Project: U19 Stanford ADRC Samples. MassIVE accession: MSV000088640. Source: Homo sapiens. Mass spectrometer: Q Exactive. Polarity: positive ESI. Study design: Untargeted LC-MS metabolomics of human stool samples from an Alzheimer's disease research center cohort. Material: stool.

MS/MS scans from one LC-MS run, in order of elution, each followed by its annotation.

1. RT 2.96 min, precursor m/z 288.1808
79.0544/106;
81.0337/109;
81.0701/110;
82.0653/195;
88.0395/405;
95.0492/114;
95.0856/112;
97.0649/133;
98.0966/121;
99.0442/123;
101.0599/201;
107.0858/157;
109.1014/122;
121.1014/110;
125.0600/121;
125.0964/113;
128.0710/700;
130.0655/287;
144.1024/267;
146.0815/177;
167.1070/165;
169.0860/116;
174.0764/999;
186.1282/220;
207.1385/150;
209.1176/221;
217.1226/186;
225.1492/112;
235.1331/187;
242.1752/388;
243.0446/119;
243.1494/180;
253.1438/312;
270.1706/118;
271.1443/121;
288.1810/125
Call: Likely formula C14H25NO5 ([M+H]+, ion C14H26NO5+). Estimated probability 0.84.
Peak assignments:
- 288.1810 C14H26NO5+ (precursor)
- 270.1706 C14H24NO4+ (loss of H2O)
- 253.1438 C14H21O4+ (loss of H2O + NH3)
- 242.1752 C13H24NO3+ (loss of CH2O2)
- 235.1331 C14H19O3+ (loss of 2 H2O + NH3)
- 225.1492 C13H21O3+ (loss of CH5NO2)
- 217.1226 C14H17O2+ (loss of H9NO3)
- 209.1176 C12H17O3+ (loss of C2H9NO2)
- 207.1385 C13H19O2+ (loss of CH7NO3)
- 186.1282 C13H16N+ (loss of CH10O5)
- 174.0764 C7H12NO4+ (loss of C7H14O)
- 169.0860 C9H13O3+ (loss of C5H13NO2)
- 167.1070 C10H15O2+ (loss of C4H11NO3)
- 146.0815 C6H12NO3+ (loss of C8H14O2)
- 144.1024 C7H14NO2+ (loss of C7H12O3)
- 130.0655 C9H8N+ (loss of C5H18O5)
- 128.0710 C6H10NO2+ (loss of C8H16O3)
- 125.0964 C8H13O+ (loss of C6H13NO4)
- 125.0600 C7H9O2+ (loss of C7H17NO3)
- 121.1014 C9H13+ (loss of C5H13NO5)
- 109.1014 C8H13+ (loss of C6H13NO5)
- 107.0858 C8H11+ (loss of C6H15NO5)
- 101.0599 C5H9O2+ (loss of C9H17NO3)
- 99.0442 C5H7O2+ (loss of C9H19NO3)
- 98.0966 C6H12N+ (loss of C8H14O5)
- 97.0649 C6H9O+ (loss of C8H17NO4)
- 95.0856 C7H11+ (loss of C7H15NO5)
- 95.0492 C6H7O+ (loss of C8H19NO4)
- 88.0395 C3H6NO2+
- 82.0653 C5H8N+
- 81.0701 C6H9+
- 81.0337 C5H5O+
- 79.0544 C6H7+

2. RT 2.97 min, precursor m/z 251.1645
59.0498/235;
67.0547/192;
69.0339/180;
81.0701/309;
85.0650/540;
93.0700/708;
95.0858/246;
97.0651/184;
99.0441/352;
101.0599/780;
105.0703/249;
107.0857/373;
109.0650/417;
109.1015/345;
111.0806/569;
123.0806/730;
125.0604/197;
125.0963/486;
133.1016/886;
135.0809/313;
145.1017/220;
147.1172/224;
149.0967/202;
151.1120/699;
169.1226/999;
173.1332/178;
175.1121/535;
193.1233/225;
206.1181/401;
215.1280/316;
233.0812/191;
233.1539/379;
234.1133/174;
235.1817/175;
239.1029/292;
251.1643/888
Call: Composition C15H23O3+; not identified further. Estimated probability 1.00.
Peak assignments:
- 251.1643 C15H23O3+ (precursor)
- 233.1539 C15H21O2+ (loss of H2O)
- 193.1233 C12H17O2+ (loss of C3H6O)
- 175.1121 C12H15O+ (loss of C3H8O2)
- 173.1332 C13H17+ (loss of C2H6O3)
- 169.1226 C10H17O2+ (loss of C5H6O)
- 151.1120 C10H15O+ (loss of C5H8O2)
- 149.0967 C10H13O+ (loss of C5H10O2)
- 147.1172 C11H15+ (loss of C4H8O3)
- 145.1017 C11H13+ (loss of C4H10O3)
- 135.0809 C9H11O+ (loss of C6H12O2)
- 133.1016 C10H13+ (loss of C5H10O3)
- 125.0963 C8H13O+ (loss of C7H10O2)
- 125.0604 C7H9O2+ (loss of C8H14O)
- 123.0806 C8H11O+ (loss of C7H12O2)
- 111.0806 C7H11O+ (loss of C8H12O2)
- 109.1015 C8H13+ (loss of C7H10O3)
- 109.0650 C7H9O+ (loss of C8H14O2)
- 107.0857 C8H11+ (loss of C7H12O3)
- 105.0703 C8H9+ (loss of C7H14O3)
- 101.0599 C5H9O2+ (loss of C10H14O)
- 99.0441 C5H7O2+ (loss of C10H16O)
- 97.0651 C6H9O+ (loss of C9H14O2)
- 95.0858 C7H11+ (loss of C8H12O3)
- 93.0700 C7H9+ (loss of C8H14O3)
- 85.0650 C5H9O+ (loss of C10H14O2)
- 81.0701 C6H9+ (loss of C9H14O3)
- 69.0339 C4H5O+ (loss of C11H18O2)
- 67.0547 C5H7+ (loss of C10H16O3)
- 59.0498 C3H7O+ (loss of C12H16O2)

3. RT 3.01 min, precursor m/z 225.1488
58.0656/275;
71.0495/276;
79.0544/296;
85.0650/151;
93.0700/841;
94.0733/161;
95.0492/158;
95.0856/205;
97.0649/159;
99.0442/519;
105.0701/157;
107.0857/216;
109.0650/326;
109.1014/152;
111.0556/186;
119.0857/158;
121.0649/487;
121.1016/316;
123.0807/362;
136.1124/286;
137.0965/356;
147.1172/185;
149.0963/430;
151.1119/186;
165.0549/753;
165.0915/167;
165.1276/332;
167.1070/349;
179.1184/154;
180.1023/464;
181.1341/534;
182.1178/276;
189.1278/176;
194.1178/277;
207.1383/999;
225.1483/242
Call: Composition C13H21O3+; not identified further. Estimated probability 0.98.
Peak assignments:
- 225.1483 C13H21O3+ (precursor)
- 207.1383 C13H19O2+ (loss of H2O)
- 189.1278 C13H17O+ (loss of 2 H2O)
- 167.1070 C10H15O2+ (loss of C3H6O)
- 165.1276 C11H17O+ (loss of C2H4O2)
- 165.0915 C10H13O2+ (loss of C3H8O)
- 151.1119 C10H15O+ (loss of C3H6O2)
- 149.0963 C10H13O+ (loss of C3H8O2)
- 147.1172 C11H15+ (loss of C2H6O3)
- 137.0965 C9H13O+ (loss of C4H8O2)
- 123.0807 C8H11O+ (loss of C5H10O2)
- 121.1016 C9H13+ (loss of C4H8O3)
- 121.0649 C8H9O+ (loss of C5H12O2)
- 119.0857 C9H11+ (loss of C4H10O3)
- 109.1014 C8H13+ (loss of C5H8O3)
- 109.0650 C7H9O+ (loss of C6H12O2)
- 107.0857 C8H11+ (loss of C5H10O3)
- 105.0701 C8H9+ (loss of C5H12O3)
- 99.0442 C5H7O2+ (loss of C8H14O)
- 97.0649 C6H9O+ (loss of C7H12O2)
- 95.0856 C7H11+ (loss of C6H10O3)
- 95.0492 C6H7O+ (loss of C7H14O2)
- 93.0700 C7H9+ (loss of C6H12O3)
- 85.0650 C5H9O+ (loss of C8H12O2)
- 79.0544 C6H7+ (loss of C7H14O3)
- 71.0495 C4H7O+ (loss of C9H14O2)

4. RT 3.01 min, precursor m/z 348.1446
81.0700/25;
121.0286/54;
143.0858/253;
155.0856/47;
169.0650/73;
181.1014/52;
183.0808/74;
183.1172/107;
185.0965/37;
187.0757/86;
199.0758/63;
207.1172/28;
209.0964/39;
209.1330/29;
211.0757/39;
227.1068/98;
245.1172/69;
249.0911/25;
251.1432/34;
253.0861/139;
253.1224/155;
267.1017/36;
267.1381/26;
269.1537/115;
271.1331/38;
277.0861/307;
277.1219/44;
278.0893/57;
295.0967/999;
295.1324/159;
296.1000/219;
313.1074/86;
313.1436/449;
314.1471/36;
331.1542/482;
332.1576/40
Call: Likely formula C18H18O6 ([M+NH4]+, ion C18H22NO6+). Estimated probability 0.93.
Peak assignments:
- 313.1074 C18H17O5+ (loss of H2O + NH3)
- 295.0967 C18H15O4+ (loss of 2 H2O + NH3)
- 277.0861 C18H13O3+ (loss of H9NO3)
- 253.1224 C17H17O2+ (loss of CH5NO4)
- 253.0861 C16H13O3+ (loss of C2H9NO3)
- 245.1172 C15H17O3+ (loss of C3H5NO3)
- 227.1068 C15H15O2+ (loss of C3H7NO4)
- 199.0758 C13H11O2+ (loss of C5H11NO4)
- 187.0757 C12H11O2+ (loss of C6H11NO4)
- 183.1172 C14H15+ (loss of C4H7NO6)
- 183.0808 C13H11O+ (loss of C5H11NO5)
- 181.1014 C14H13+ (loss of C4H9NO6)
- 169.0650 C12H9O+ (loss of C6H13NO5)
- 155.0856 C12H11+ (loss of C6H11NO6)
- 143.0858 C11H11+
- 121.0286 C7H5O2+

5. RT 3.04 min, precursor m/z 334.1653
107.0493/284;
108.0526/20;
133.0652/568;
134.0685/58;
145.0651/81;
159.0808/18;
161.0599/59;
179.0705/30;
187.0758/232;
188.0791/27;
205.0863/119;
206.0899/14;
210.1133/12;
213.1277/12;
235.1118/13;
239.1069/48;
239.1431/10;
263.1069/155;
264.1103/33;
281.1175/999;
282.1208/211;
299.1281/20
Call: Likely formula C18H20O5 ([M+NH4]+, ion C18H24NO5+). Estimated probability 0.98.
Peak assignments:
- 281.1175 C18H17O3+ (loss of 2 H2O + NH3)
- 263.1069 C18H15O2+ (loss of H9NO3)
- 239.1069 C16H15O2+ (loss of C2H9NO3)
- 205.0863 C12H13O3+ (loss of C6H11NO2)
- 187.0758 C12H11O2+ (loss of C6H13NO3)
- 161.0599 C10H9O2+ (loss of C8H15NO3)
- 145.0651 C10H9O+ (loss of C8H15NO4)
- 133.0652 C9H9O+
- 107.0493 C7H7O+
